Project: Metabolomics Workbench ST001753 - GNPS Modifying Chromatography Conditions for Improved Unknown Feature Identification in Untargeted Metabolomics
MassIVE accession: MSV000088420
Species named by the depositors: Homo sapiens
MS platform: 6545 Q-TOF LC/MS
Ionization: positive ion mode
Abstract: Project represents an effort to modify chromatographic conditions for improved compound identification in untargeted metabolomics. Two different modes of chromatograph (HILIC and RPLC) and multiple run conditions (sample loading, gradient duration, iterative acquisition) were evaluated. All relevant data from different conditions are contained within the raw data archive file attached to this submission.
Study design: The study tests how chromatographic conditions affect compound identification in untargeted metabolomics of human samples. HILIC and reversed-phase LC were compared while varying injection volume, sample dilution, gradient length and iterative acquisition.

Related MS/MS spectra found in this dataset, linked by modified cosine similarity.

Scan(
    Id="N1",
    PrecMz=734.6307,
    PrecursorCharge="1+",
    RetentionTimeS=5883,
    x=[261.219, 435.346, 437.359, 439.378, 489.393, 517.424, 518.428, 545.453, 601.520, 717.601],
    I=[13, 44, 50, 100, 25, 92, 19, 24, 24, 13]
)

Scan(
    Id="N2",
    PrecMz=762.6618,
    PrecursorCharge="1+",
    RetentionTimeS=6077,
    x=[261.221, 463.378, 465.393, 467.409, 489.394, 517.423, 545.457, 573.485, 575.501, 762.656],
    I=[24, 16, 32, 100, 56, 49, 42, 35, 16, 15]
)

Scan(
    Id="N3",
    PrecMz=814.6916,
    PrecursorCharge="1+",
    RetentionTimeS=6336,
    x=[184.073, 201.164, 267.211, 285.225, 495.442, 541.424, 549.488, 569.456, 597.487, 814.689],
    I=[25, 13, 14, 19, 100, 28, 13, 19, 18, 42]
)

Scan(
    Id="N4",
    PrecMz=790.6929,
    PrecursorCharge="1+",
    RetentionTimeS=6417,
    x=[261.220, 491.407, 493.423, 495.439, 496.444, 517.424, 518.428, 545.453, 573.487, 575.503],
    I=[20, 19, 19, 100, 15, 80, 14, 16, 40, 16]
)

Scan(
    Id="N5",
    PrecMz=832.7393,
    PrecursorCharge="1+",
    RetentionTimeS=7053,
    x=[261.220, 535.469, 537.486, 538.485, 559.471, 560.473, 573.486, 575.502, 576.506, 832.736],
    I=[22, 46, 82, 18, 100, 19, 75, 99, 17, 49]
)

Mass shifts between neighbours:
N4 = N2 +C2H4 (28.031)
N5 = N4 +C3H6 (42.046)
N4 = N1 +C4H8 (56.062)
N3 = N4 +C2 (23.999)

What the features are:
N4: Fragment formulas: 573.487 C37H65O4+, 517.424 C33H57O4+, 495.439 C31H59O4+. triacylglycerol; TG 46:3; C49H88O6; [M+NH4]+.
N2: Level 3: TG 44:3 | C47H84O6 | [M+NH4]+.
N5: [M+NH4]+ of TG 49:3, C52H94O6 (rule-based lipid annotation). Sum composition; the individual chains are not resolved.
N1: triacylglycerol; TG 42:3; C45H80O6; [M+NH4]+.
N3: [M+NH4]+ of TG 48:5, C51H88O6 (rule-based lipid annotation).
